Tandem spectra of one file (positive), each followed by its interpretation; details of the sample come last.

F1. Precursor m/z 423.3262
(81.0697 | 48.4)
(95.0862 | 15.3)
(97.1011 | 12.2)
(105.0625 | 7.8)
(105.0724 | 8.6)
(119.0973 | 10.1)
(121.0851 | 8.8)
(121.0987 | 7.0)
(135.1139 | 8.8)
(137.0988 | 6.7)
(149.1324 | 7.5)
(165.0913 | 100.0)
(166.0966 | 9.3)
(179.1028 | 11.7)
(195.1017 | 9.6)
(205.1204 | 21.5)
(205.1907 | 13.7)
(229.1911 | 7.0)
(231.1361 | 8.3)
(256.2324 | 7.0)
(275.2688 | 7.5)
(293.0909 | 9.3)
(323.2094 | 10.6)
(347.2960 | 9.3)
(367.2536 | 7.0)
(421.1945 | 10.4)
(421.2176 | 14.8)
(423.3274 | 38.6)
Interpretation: Peaks explained: 205.1204 C13H17O2+, 165.0913 C10H13O2+, 95.0862 C7H11+, 81.0697 C6H9+. Ion formula C29H43O2+; adduct and structure open. Likely class: Prenol lipids. Retention 8.2 min.
Ranked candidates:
0.30 Vatiquinone, CC(C)=CCCC(C)=CCCC(C)=CCCC(C)(O)CCC1=C(C)C(=O)C(C)=C(C)C1=O as [M+H-H2O]+
0.23 CC(C)=CCCC(C)=CC=CC(C)=CCCC1(C)CCc2c(C)c(O)c(C)c(C)c2O1 as [M+H]+
0.03 C=CC1CC(=O)C(CC=C(C)CCC=C(C)CCC=C(C)CCC=C(C)C)=C(C)C1=O as [M+H]+
0.44 other

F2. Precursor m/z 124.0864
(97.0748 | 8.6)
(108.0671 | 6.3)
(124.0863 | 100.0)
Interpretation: Ion formula C6H10N3+; adduct and structure open. Retention 8.3 min.
Ranked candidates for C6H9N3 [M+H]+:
0.14 benzene-1,3,5-triamine, Nc1cc(N)cc(N)c1
0.09 benzene-1,2,4-triamine, Nc1ccc(N)c(N)c1
0.04 benzene-1,2,3-triamine, Nc1cccc(N)c1N
0.73 other

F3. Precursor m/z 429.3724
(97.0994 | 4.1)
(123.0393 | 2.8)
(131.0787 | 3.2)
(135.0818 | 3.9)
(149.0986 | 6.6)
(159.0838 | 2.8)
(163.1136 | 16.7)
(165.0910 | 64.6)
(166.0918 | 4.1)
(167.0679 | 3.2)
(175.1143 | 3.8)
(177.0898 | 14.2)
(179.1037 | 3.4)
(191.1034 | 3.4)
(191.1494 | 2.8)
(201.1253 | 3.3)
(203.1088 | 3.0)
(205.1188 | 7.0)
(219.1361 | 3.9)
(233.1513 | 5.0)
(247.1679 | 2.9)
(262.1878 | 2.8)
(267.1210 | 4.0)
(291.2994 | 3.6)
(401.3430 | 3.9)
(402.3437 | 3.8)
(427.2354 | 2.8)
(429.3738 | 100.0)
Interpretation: Fragments: 177.0898 C11H13O2+, 165.0910 C10H13O2+. Ion formula C29H49O2+; adduct and structure open. Retention 8.6 min.

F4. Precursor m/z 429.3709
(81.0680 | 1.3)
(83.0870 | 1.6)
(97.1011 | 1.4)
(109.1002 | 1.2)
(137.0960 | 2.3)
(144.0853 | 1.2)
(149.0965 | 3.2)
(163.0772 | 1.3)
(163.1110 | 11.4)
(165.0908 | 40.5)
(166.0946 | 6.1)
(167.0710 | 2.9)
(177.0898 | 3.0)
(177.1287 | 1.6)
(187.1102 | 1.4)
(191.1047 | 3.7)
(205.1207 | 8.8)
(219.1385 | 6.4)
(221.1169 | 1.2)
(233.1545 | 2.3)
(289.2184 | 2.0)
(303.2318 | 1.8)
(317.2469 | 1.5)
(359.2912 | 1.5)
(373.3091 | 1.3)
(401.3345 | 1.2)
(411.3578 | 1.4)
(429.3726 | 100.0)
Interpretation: Fragments: 205.1207 C13H17O2+, 165.0908 C10H13O2+, 163.1110 C11H15O+. Ion formula C29H49O2+; adduct and structure open. Likely class: Prenol lipids. Retention 8.7 min.
Ranked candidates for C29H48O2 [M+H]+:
0.27 Cc1c(C)c2c(c(C)c1O)C=CC(C)(CCCC(C)CCCC(C)CCCC(C)C)O2
0.04 C=C(C)C(CCC(C)CCCC(C)C)CCC1(C)CCc2c(C)c(O)c(C)c(C)c2O1
0.69 other

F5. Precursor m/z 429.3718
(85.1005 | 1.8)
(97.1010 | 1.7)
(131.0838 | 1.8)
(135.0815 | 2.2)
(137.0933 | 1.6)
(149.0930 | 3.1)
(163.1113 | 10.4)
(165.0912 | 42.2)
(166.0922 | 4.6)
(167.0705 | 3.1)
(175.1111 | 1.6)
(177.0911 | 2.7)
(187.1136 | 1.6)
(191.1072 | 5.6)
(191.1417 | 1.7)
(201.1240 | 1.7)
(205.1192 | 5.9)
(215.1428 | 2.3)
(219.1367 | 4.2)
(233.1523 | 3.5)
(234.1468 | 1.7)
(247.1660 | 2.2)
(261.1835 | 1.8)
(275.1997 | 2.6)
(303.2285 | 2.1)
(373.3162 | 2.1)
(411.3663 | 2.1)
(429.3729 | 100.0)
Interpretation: Assigned ions: 219.1367 C14H19O2+, 165.0912 C10H13O2+, 163.1113 C11H15O+. Ion formula C29H49O2+; adduct and structure open. Likely class: Prenol lipids. Retention 8.7 min.
Ranked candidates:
0.12 Cc1c(C)c2c(c(C)c1O)C=CC(C)(CCCC(C)CCCC(C)CCCC(C)C)O2 as [M+H]+
0.09 Tocopherylquinone, CC1=C(C)C(=O)C(CCC(C)(O)CCCC(C)CCCC(C)CCCC(C)C)=C(C)C1=O as [M+H-H2O]+
0.04 Cc1c(C)c2c(c(C)c1O)CCC(C)(CCCC(C)CCCC(C)CCCC(C)(C)O)O2 as [M+H-H2O]+
0.03 13-hydroxy-alpha-tocopherol, Cc1c(C)c2c(c(C)c1O)CCC(C)(CCCC(C)CCCC(C)CCCC(C)CO)O2 as [M+H-H2O]+
0.72 other

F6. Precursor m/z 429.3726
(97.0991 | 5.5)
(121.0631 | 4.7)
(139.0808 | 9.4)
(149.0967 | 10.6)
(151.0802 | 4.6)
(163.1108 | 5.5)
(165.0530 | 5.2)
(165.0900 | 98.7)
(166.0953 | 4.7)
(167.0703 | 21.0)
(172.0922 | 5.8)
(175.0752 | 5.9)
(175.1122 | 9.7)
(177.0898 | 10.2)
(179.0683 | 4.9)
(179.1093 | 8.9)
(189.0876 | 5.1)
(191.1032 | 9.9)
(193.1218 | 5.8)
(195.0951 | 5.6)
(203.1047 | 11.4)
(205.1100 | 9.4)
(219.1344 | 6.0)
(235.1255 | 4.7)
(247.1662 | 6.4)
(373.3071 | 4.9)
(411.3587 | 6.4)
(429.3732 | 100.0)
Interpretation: Peaks explained: 203.1047 C13H15O2+, 165.0900 C10H13O2+. Ion formula C29H49O2+; adduct and structure open. Retention 8.8 min.

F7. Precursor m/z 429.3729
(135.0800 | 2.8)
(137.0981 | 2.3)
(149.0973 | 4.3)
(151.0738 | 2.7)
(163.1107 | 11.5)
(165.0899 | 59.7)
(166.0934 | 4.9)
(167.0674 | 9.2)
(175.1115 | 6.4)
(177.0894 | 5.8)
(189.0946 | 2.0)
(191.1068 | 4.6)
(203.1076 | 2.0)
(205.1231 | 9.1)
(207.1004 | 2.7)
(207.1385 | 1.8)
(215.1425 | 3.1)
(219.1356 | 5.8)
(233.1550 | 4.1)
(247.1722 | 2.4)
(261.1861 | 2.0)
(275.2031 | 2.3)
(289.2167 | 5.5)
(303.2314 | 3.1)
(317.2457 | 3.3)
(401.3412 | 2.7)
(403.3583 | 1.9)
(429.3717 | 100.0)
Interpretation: Fragment formulas: 289.2167 C19H29O2+, 191.1068 C12H15O2+, 177.0894 C11H13O2+, 175.1115 C12H15O+, 165.0899 C10H13O2+, 163.1107 C11H15O+. Ion formula C29H49O2+; adduct and structure open. Likely class: Prenol lipids. Retention 8.8 min.
Ranked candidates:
0.12 Cc1c(C)c2c(c(C)c1O)C=CC(C)(CCCC(C)CCCC(C)CCCC(C)C)O2 as [M+H]+
0.09 Tocopherylquinone, CC1=C(C)C(=O)C(CCC(C)(O)CCCC(C)CCCC(C)CCCC(C)C)=C(C)C1=O as [M+H-H2O]+
0.04 Cc1c(C)c2c(c(C)c1O)CCC(C)(CCCC(C)CCCC(C)CCCC(C)(C)O)O2 as [M+H-H2O]+
0.03 13-hydroxy-alpha-tocopherol, Cc1c(C)c2c(c(C)c1O)CCC(C)(CCCC(C)CCCC(C)CCCC(C)CO)O2 as [M+H-H2O]+
0.72 other

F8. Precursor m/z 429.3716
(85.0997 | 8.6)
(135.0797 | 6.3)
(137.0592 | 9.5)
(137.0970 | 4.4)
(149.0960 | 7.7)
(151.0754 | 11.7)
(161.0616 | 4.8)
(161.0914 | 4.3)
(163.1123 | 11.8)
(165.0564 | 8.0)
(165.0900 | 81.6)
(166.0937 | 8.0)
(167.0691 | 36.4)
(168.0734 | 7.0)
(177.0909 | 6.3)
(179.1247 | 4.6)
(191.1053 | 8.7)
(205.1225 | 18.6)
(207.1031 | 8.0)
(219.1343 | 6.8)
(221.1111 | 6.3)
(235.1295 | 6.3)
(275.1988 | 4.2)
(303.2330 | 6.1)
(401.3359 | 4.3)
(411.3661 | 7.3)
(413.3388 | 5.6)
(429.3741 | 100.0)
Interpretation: Fragments: 205.1225 C13H17O2+, 165.0900 C10H13O2+, 151.0754 C9H11O2+. Ion formula C29H49O2+; adduct and structure open. Retention 8.8 min.

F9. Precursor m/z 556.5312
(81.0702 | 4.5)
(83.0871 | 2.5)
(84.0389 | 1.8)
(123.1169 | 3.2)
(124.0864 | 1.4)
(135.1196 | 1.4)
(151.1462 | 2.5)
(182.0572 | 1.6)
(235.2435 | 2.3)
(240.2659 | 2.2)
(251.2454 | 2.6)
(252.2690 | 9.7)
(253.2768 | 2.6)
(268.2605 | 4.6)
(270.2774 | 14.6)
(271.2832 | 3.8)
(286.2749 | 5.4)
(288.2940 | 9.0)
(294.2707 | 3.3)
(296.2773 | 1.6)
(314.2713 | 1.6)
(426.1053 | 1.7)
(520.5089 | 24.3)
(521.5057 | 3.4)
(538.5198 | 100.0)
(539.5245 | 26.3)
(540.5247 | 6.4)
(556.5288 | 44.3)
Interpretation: C34H70NO4+; most likely C34H69NO4 as [M+H]+. No structure assigned. Likely class: Sphingolipids. Retention 8.9 min.

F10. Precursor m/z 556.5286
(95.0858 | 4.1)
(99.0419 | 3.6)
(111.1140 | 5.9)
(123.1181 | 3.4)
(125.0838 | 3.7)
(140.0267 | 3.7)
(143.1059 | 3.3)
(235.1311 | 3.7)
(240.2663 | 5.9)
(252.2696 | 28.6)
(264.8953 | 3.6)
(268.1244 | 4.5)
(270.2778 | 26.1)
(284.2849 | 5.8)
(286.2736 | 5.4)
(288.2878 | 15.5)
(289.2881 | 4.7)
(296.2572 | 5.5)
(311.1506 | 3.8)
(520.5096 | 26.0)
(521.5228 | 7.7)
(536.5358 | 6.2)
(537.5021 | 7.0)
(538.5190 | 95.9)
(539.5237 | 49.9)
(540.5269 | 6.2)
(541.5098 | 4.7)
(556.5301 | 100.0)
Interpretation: Main product ions: 538.5190 C34H68NO3+, 520.5096 C34H66NO2+, 270.2778 C17H36NO+. C34H70NO4+; most likely C34H69NO4 as [M+H]+. No structure assigned. Likely class: Sphingolipids. Retention 8.9 min.

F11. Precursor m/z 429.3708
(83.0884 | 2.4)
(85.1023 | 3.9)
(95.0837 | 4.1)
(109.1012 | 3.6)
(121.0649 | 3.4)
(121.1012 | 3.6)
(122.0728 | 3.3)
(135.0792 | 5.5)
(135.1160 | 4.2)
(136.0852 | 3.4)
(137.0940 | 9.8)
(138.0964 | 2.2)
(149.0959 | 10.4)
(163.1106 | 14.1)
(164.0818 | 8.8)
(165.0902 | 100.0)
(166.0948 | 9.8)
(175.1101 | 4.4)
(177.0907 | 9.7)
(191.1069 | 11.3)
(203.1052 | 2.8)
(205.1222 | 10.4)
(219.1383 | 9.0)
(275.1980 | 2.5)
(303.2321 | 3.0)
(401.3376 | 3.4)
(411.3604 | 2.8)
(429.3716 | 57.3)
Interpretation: Peaks explained: 205.1222 C13H17O2+, 191.1069 C12H15O2+, 177.0907 C11H13O2+, 165.0902 C10H13O2+, 163.1106 C11H15O+, 149.0959 C10H13O+. Ion formula C29H49O2+; adduct and structure open. Likely class: Prenol lipids. Retention 9.3 min.
Ranked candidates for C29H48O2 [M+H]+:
0.26 Cc1c(C)c2c(c(C)c1O)CCC(C)(C=CCC(C)CCCC(C)CCCC(C)C)O2
0.74 other

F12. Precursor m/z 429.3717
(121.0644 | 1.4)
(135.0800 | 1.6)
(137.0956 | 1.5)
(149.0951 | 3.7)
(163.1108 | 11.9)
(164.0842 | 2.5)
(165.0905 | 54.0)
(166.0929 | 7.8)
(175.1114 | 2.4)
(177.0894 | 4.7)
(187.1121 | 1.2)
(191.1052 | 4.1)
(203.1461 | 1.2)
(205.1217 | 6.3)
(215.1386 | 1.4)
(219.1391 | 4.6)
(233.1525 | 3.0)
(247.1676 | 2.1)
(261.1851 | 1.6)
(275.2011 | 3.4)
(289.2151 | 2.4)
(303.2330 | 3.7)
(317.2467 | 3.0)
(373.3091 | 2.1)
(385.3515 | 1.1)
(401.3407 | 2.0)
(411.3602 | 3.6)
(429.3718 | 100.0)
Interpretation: Peaks explained: 205.1217 C13H17O2+, 191.1052 C12H15O2+, 177.0894 C11H13O2+, 165.0905 C10H13O2+, 163.1108 C11H15O+, 149.0951 C10H13O+. Ion formula C29H49O2+; adduct and structure open. Likely class: Prenol lipids. Retention 9.3 min.

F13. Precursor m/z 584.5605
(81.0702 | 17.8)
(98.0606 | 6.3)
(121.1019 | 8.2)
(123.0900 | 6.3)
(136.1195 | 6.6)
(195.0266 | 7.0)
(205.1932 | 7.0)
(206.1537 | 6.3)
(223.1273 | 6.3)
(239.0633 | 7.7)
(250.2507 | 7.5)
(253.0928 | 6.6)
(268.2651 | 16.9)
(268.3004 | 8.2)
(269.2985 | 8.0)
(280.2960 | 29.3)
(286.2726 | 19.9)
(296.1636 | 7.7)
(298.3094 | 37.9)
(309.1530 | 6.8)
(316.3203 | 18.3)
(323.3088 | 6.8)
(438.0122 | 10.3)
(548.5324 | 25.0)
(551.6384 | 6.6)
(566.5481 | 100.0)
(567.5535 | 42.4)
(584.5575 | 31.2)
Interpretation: Fragments: 566.5481 C36H72NO3+, 298.3094 C19H40NO+, 286.2726 C17H36NO2+. C36H74NO4+; most likely C36H73NO4 as [M+H]+. No structure assigned. Likely class: Sphingolipids. Retention 9.5 min.

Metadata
Organism: Homo sapiens
Acquired on: maXis
Study design: Fecal samples from a twin cohort were analysed by untargeted LC-MS to find non-invasive biomarkers of disease severity in non-alcoholic fatty liver disease. Healthy participants are compared with people with liver cirrhosis.
Extract: methanol-water (1:1)
Method: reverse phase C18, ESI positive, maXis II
Material: feces
Clinical group: healthy
Title: twin study
Accession: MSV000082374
